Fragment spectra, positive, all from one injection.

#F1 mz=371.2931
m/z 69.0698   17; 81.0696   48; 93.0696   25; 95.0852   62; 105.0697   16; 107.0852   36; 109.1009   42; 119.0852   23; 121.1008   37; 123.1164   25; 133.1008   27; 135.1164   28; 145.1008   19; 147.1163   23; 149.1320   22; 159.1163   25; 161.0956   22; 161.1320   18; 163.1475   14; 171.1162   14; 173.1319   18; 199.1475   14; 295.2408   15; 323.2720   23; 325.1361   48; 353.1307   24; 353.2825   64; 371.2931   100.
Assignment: Ion formula C25H39O2+; adduct and structure open. Retention time: 316 s.
Peak assignments: 69.0698 C5H9+; 81.0696 C6H9+; 93.0696 C7H9+; 95.0852 C7H11+; 105.0697 C8H9+; 107.0852 C8H11+; 109.1009 C8H13+; 119.0852 C9H11+; 123.1164 C9H15+; 133.1008 C10H13+; 135.1164 C10H15+; 145.1008 C11H13+; 147.1163 C11H15+; 149.1320 C11H17+; 159.1163 C12H15+; 161.0956 C11H13O+; 161.1320 C12H17+; 163.1475 C12H19+; 171.1162 C13H15+; 173.1319 C13H17+; 199.1475 C15H19+; 295.2408 C22H31+ loss of C3H8O2; 323.2720 C24H35+ loss of CH4O2; 353.2825 C25H37O+ loss of H2O; 371.2931 precursor

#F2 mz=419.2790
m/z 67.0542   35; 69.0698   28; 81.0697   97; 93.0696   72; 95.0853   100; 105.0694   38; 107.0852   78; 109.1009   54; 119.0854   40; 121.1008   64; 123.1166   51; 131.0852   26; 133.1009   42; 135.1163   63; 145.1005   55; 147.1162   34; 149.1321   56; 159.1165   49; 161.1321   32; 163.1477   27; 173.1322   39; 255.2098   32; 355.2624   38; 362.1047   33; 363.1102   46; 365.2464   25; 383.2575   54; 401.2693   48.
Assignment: Likely formula C25H38O5 ([M+H]+, ion C25H39O5+). Retention time: 311 s.
Peak assignments: 67.0542 C5H7+; 69.0698 C5H9+; 81.0697 C6H9+; 93.0696 C7H9+; 95.0853 C7H11+; 105.0694 C8H9+; 107.0852 C8H11+; 109.1009 C8H13+; 119.0854 C9H11+; 123.1166 C9H15+; 131.0852 C10H11+; 133.1009 C10H13+; 135.1163 C10H15+; 145.1005 C11H13+; 147.1162 C11H15+; 149.1321 C11H17+; 159.1165 C12H15+; 161.1321 C12H17+; 163.1477 C12H19+; 173.1322 C13H17+; 255.2098 C19H27+; 355.2624 C24H35O2+ loss of CH2O2 + H2O; 365.2464 C25H33O2+ loss of 3 H2O; 383.2575 C25H35O3+ loss of 2 H2O

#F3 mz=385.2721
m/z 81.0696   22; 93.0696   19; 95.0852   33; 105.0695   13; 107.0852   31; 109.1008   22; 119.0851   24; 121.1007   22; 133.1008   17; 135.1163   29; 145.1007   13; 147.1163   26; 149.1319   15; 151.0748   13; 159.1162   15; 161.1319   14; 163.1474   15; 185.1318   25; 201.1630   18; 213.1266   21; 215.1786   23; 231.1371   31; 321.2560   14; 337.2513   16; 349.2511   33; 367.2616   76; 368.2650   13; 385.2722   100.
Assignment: Ion formula C25H37O3+; adduct and structure open. Retention time: 316 s.
Peak assignments: 81.0696 C6H9+; 93.0696 C7H9+; 95.0852 C7H11+; 105.0695 C8H9+; 107.0852 C8H11+; 109.1008 C8H13+; 119.0851 C9H11+; 133.1008 C10H13+; 135.1163 C10H15+; 145.1007 C11H13+; 147.1163 C11H15+; 149.1319 C11H17+; 151.0748 C9H11O2+; 159.1162 C12H15+; 161.1319 C12H17+; 163.1474 C12H19+; 185.1318 C14H17+; 201.1630 C15H21+; 213.1266 C15H17O+; 215.1786 C16H23+; 231.1371 C15H19O2+; 321.2560 C24H33+ loss of CH2O2 + H2O; 337.2513 C24H33O+ loss of CH4O2; 349.2511 C25H33O+ loss of 2 H2O; 367.2616 C25H35O2+ loss of H2O; 385.2722 precursor

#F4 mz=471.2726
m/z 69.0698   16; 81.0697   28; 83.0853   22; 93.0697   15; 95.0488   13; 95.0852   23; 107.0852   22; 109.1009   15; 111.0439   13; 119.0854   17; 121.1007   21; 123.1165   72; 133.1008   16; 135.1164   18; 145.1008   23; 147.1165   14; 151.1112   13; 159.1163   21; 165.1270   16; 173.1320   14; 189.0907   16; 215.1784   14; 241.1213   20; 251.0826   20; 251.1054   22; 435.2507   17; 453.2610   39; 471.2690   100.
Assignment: Unknown. Retention time: 313 s.

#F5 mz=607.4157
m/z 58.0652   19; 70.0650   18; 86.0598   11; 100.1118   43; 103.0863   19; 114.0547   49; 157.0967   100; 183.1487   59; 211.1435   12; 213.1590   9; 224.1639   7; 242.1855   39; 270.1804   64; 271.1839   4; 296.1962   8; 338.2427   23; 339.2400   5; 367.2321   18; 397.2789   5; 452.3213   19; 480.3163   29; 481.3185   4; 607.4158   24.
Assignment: Likely formula C31H54N6O6 ([M+H]+, ion C31H55N6O6+). Retention time: 316 s.
Peak assignments: 58.0652 C3H8N+; 70.0650 C4H8N+; 86.0598 C4H8NO+; 100.1118 C6H14N+; 103.0863 C4H11N2O+; 114.0547 C5H8NO2+; 157.0967 C7H13N2O2+; 183.1487 C10H19N2O+; 211.1435 C11H19N2O2+; 213.1590 C11H21N2O2+; 224.1639 C13H22NO2+; 242.1855 C12H24N3O2+; 270.1804 C13H24N3O3+; 296.1962 C15H26N3O3+; 338.2427 C18H32N3O3+; 367.2321 C18H31N4O4+; 397.2789 C20H37N4O4+; 452.3213 C23H42N5O4+; 480.3163 C24H42N5O5+; 607.4158 precursor

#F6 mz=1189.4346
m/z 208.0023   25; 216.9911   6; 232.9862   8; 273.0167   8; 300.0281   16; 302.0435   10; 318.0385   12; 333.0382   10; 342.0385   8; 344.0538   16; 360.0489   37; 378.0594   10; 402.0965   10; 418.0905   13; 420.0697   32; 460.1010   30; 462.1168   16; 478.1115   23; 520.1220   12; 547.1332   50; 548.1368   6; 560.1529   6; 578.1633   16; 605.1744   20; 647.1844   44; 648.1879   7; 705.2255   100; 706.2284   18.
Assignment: Not annotated. Retention time: 309 s.

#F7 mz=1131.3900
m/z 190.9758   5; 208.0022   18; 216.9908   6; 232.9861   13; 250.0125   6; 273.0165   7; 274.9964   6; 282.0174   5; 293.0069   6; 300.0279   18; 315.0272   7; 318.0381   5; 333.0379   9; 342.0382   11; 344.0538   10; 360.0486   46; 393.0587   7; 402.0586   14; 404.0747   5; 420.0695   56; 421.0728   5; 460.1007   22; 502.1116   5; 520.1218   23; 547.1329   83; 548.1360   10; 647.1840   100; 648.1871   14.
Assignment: Not annotated. Retention time: 313 s.

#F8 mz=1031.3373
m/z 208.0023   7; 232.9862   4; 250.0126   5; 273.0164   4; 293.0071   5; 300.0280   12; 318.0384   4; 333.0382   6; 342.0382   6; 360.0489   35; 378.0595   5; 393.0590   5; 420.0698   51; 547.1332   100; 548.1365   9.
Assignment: Unknown. Retention time: 312 s.

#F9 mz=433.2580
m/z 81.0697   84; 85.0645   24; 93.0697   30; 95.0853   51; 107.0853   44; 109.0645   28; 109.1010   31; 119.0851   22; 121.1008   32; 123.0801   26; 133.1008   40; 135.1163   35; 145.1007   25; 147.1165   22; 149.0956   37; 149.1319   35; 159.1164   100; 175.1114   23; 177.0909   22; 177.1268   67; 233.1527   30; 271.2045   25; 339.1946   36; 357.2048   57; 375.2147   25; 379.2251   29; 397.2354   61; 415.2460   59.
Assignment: Ion formula C25H37O6+; adduct and structure open. Retention time: 317 s.
Peak assignments: 81.0697 C6H9+; 85.0645 C5H9O+; 93.0697 C7H9+; 95.0853 C7H11+; 107.0853 C8H11+; 109.0645 C7H9O+; 109.1010 C8H13+; 119.0851 C9H11+; 123.0801 C8H11O+; 133.1008 C10H13+; 135.1163 C10H15+; 145.1007 C11H13+; 147.1165 C11H15+; 149.0956 C10H13O+; 149.1319 C11H17+; 159.1164 C12H15+; 175.1114 C12H15O+; 177.0909 C11H13O2+; 177.1268 C12H17O+; 233.1527 C15H21O2+; 271.2045 C19H27O+; 339.1946 C22H27O3+ loss of C3H10O3; 357.2048 C22H29O4+ loss of C3H8O2; 375.2147 C22H31O5+ loss of C3H6O; 379.2251 C25H31O3+ loss of 3 H2O; 397.2354 C25H33O4+ loss of 2 H2O; 415.2460 C25H35O5+ loss of H2O

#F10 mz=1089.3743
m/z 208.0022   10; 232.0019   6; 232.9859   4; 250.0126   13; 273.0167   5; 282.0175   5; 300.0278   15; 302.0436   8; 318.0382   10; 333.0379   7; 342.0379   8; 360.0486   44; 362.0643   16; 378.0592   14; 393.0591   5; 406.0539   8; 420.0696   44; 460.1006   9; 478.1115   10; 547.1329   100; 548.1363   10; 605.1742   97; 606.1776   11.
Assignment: Unassigned. Retention time: 317 s.

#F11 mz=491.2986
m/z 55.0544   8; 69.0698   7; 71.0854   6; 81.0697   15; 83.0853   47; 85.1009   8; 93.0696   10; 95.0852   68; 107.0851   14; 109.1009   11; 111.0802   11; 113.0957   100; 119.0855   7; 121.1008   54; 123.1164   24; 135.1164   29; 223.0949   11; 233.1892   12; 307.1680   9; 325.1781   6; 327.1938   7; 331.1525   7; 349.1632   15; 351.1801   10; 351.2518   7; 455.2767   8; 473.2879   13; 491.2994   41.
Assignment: Ion formula C28H43O7+; adduct and structure open. Retention time: 315 s.
Peak assignments: 55.0544 C4H7+; 69.0698 C5H9+; 71.0854 C5H11+; 81.0697 C6H9+; 83.0853 C6H11+; 85.1009 C6H13+; 93.0696 C7H9+; 95.0852 C7H11+; 107.0851 C8H11+; 109.1009 C8H13+; 111.0802 C7H11O+; 113.0957 C7H13O+; 119.0855 C9H11+; 123.1164 C9H15+; 135.1164 C10H15+; 223.0949 C12H15O4+; 233.1892 C16H25O+; 327.1938 C21H27O3+; 331.1525 C19H23O5+; 349.1632 C19H25O6+; 351.1801 C19H27O6+; 351.2518 C21H35O4+; 455.2767 C28H39O5+ loss of 2 H2O; 473.2879 C28H41O6+ loss of H2O; 491.2994 precursor

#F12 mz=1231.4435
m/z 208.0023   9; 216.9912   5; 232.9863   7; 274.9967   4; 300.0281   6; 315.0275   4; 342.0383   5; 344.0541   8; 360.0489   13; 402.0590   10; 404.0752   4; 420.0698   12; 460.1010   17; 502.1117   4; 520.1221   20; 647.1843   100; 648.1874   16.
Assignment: No confident match or formula. Retention time: 309 s.

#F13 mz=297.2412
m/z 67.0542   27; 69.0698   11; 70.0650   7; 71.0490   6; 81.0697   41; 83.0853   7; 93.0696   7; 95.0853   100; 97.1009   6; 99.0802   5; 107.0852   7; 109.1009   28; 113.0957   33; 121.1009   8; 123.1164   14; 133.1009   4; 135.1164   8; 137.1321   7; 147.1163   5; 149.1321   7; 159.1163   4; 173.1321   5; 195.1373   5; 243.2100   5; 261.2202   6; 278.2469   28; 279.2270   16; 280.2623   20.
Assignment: Ion formula C18H33O3+; adduct and structure open. Retention time: 317 s.
Peak assignments: 67.0542 C5H7+; 69.0698 C5H9+; 71.0490 C4H7O+; 81.0697 C6H9+; 83.0853 C6H11+; 93.0696 C7H9+; 95.0853 C7H11+; 97.1009 C7H13+; 99.0802 C6H11O+; 107.0852 C8H11+; 109.1009 C8H13+; 113.0957 C7H13O+; 123.1164 C9H15+; 133.1009 C10H13+; 135.1164 C10H15+; 137.1321 C10H17+; 147.1163 C11H15+; 149.1321 C11H17+; 159.1163 C12H15+; 195.1373 C12H19O2+; 243.2100 C18H27+ loss of 3 H2O; 261.2202 C18H29O+ loss of 2 H2O

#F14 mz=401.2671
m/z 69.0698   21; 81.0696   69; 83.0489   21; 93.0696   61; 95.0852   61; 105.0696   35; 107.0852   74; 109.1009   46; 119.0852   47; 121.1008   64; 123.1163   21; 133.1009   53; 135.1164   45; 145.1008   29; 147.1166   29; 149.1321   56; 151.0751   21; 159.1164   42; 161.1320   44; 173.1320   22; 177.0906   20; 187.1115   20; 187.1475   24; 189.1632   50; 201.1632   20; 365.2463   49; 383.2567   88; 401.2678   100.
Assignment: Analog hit: terpestacin | CC1=CCC2(C)C(=O)C(O)=C(C(C)CO)C2CC=C(C)C(O)CCC(C)=CCC1 | [M+H-H2O]+ | delta +15.9949 | +O. Ion formula C25H37O4+. Reads as an extra oxygen (hydroxylated or oxidized form). The formula is firmer than the structure. Retention time: 314 s.
Peak assignments: 81.0696 C6H9+; 93.0696 C7H9+; 95.0852 C7H11+; 105.0696 C8H9+; 107.0852 C8H11+; 109.1009 C8H13+; 119.0852 C9H11+; 123.1163 C9H15+; 133.1009 C10H13+; 135.1164 C10H15+; 145.1008 C11H13+; 147.1166 C11H15+; 149.1321 C11H17+; 151.0751 C9H11O2+; 159.1164 C12H15+; 161.1320 C12H17+; 173.1320 C13H17+; 187.1475 C14H19+; 189.1632 C14H21+; 201.1632 C15H21+; 365.2463 C25H33O2+ loss of 2 H2O; 383.2567 C25H35O3+ loss of H2O; 401.2678 precursor

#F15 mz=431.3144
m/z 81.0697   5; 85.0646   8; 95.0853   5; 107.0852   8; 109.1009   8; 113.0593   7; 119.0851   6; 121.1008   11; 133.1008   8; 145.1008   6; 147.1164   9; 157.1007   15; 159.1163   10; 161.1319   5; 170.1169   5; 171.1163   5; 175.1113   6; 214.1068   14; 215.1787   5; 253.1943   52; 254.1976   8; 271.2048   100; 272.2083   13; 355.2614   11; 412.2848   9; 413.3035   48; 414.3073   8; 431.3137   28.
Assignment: Ion formula C27H43O4+; adduct and structure open. Class: Steroids and steroid derivatives. Retention time: 313 s.
Peak assignments: 81.0697 C6H9+; 85.0646 C5H9O+; 95.0853 C7H11+; 107.0852 C8H11+; 109.1009 C8H13+; 113.0593 C6H9O2+; 119.0851 C9H11+; 133.1008 C10H13+; 145.1008 C11H13+; 147.1164 C11H15+; 157.1007 C12H13+; 159.1163 C12H15+; 161.1319 C12H17+; 171.1163 C13H15+; 175.1113 C12H15O+; 215.1787 C16H23+; 253.1943 C19H25+; 271.2048 C19H27O+; 355.2614 C24H35O2+ loss of C3H8O2; 413.3035 C27H41O3+ loss of H2O; 431.3137 precursor

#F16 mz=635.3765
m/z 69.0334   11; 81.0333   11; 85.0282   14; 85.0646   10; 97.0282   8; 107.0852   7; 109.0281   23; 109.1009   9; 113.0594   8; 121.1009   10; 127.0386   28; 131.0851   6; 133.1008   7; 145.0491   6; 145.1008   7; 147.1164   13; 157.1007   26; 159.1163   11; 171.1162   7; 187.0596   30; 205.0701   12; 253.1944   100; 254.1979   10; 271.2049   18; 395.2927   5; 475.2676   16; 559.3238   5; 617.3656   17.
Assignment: Ion formula C35H55O10+; adduct and structure open. Class: Steroids and steroid derivatives. Retention time: 311 s.
Peak assignments: 69.0334 C4H5O+; 81.0333 C5H5O+; 85.0282 C4H5O2+; 85.0646 C5H9O+; 97.0282 C5H5O2+; 107.0852 C8H11+; 109.0281 C6H5O2+; 109.1009 C8H13+; 113.0594 C6H9O2+; 127.0386 C6H7O3+; 131.0851 C10H11+; 133.1008 C10H13+; 145.0491 C6H9O4+; 145.1008 C11H13+; 147.1164 C11H15+; 157.1007 C12H13+; 159.1163 C12H15+; 171.1162 C13H15+; 187.0596 C8H11O5+; 205.0701 C8H13O6+; 253.1944 C19H25+; 271.2049 C19H27O+; 395.2927 C27H39O2+; 475.2676 C27H39O7+; 559.3238 C32H47O8+ loss of C3H8O2; 617.3656 C35H53O9+ loss of H2O

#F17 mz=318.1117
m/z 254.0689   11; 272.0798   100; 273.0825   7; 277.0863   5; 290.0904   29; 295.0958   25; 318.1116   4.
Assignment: No annotation. Retention time: 309 s.

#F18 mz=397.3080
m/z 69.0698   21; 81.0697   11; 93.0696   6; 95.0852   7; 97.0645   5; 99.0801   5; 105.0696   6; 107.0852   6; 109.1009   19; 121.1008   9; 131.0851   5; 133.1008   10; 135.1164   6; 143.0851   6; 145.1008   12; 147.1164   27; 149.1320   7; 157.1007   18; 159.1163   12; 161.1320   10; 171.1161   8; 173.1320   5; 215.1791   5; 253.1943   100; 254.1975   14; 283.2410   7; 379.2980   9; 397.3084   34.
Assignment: Ion formula C27H41O2+; adduct and structure open. Retention time: 315 s.
Peak assignments: 69.0698 C5H9+; 81.0697 C6H9+; 93.0696 C7H9+; 95.0852 C7H11+; 97.0645 C6H9O+; 99.0801 C6H11O+; 105.0696 C8H9+; 107.0852 C8H11+; 109.1009 C8H13+; 131.0851 C10H11+; 133.1008 C10H13+; 135.1164 C10H15+; 143.0851 C11H11+; 145.1008 C11H13+; 147.1164 C11H15+; 149.1320 C11H17+; 157.1007 C12H13+; 159.1163 C12H15+; 161.1320 C12H17+; 171.1161 C13H15+; 173.1320 C13H17+; 215.1791 C16H23+; 253.1943 C19H25+; 283.2410 C21H31+; 379.2980 C27H39O+ loss of H2O; 397.3084 precursor

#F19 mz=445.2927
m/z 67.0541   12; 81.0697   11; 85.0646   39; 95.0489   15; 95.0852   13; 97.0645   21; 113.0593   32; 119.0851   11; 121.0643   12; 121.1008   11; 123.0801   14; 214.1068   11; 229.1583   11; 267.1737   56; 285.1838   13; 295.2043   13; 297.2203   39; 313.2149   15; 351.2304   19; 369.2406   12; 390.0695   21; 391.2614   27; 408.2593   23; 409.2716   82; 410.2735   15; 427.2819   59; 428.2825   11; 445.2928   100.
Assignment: Ion formula C27H41O5+; adduct and structure open. Retention time: 316 s.
Peak assignments: 67.0541 C5H7+; 81.0697 C6H9+; 85.0646 C5H9O+; 95.0489 C6H7O+; 95.0852 C7H11+; 97.0645 C6H9O+; 113.0593 C6H9O2+; 119.0851 C9H11+; 121.0643 C8H9O+; 123.0801 C8H11O+; 229.1583 C16H21O+; 267.1737 C19H23O+; 285.1838 C19H25O2+; 295.2043 C21H27O+; 297.2203 C21H29O+; 313.2149 C21H29O2+; 351.2304 C24H31O2+ loss of C3H10O3; 369.2406 C24H33O3+ loss of C3H8O2; 391.2614 C27H35O2+ loss of 3 H2O; 409.2716 C27H37O3+ loss of 2 H2O; 427.2819 C27H39O4+ loss of H2O; 445.2928 precursor

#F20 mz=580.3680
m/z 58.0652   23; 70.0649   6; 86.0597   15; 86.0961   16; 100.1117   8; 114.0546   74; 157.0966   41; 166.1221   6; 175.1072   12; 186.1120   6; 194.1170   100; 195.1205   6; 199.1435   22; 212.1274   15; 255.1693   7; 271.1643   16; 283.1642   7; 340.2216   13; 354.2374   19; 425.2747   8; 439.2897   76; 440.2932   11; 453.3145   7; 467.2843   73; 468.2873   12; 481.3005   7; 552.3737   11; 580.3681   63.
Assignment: Neutral formula C29H49N5O7 ([M+H]+); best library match destruxin B2, SMILES CC(C)CC1OC(=O)CCNC(=O)C(C)N(C)C(=O)C(C(C)C)N(C)C(=O)C(C(C)C)NC(=O)C2CCCN2C1=O. Compound class: Peptidomimetics. Retention time: 316 s.
Peak assignments: 58.0652 C3H8N+; 70.0649 C4H8N+ pyrrolinium (proline/pyrrolidine immonium); 86.0597 C4H8NO+; 86.0961 C5H12N+; 114.0546 C5H8NO2+; 157.0966 C7H13N2O2+; 175.1072 C7H15N2O3+; 186.1120 C9H16NO3+; 194.1170 C11H16NO2+; 199.1435 C10H19N2O2+; 212.1274 C11H18NO3+; 255.1693 C13H23N2O3+; 271.1643 C13H23N2O4+; 283.1642 C14H23N2O4+; 340.2216 C17H30N3O4+; 354.2374 C18H32N3O4+; 439.2897 C22H39N4O5+; 467.2843 C23H39N4O6+; 481.3005 C24H41N4O6+ loss of C5H9NO; 580.3681 precursor

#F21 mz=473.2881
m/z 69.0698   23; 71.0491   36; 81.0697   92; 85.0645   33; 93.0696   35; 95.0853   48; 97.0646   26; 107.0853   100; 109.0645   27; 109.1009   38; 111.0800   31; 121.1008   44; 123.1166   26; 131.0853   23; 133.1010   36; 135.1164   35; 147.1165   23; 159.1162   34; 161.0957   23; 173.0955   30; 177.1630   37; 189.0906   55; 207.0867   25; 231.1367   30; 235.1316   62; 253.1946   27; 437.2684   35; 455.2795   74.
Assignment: Not annotated. Retention time: 310 s.

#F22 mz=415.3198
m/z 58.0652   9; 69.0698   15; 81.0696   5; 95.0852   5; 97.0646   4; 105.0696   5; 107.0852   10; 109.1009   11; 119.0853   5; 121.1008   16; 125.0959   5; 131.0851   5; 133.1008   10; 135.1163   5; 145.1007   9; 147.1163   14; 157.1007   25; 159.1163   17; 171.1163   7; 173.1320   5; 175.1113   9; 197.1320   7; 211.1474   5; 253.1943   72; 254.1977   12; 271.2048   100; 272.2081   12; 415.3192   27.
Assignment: Level 2: diosgenin | C27H42O3 | [M+H]+ | C12=CCC3C(CCC4(C)C3CC3OC5(CCC(C)CO5)C(C)C34)C1(C)CCC(O)C2. (Prenol lipids). Retention time: 315 s.
Peak assignments: 81.0696 C6H9+; 95.0852 C7H11+; 105.0696 C8H9+; 107.0852 C8H11+; 109.1009 C8H13+; 119.0853 C9H11+; 131.0851 C10H11+; 133.1008 C10H13+; 135.1163 C10H15+; 145.1007 C11H13+; 147.1163 C11H15+; 157.1007 C12H13+; 159.1163 C12H15+; 171.1163 C13H15+; 173.1320 C13H17+; 175.1113 C12H15O+; 197.1320 C15H17+; 211.1474 C16H19+; 253.1943 C19H25+; 271.2048 C19H27O+; 415.3192 precursor

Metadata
Species: Alternaria
MS platform: Q Exactive
Material: fungal culture extract
Method: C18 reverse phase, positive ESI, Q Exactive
Extract: ethyl acetate
Time: 3 weeks
Dataset: Chemical and Genetic Fungal Diversity
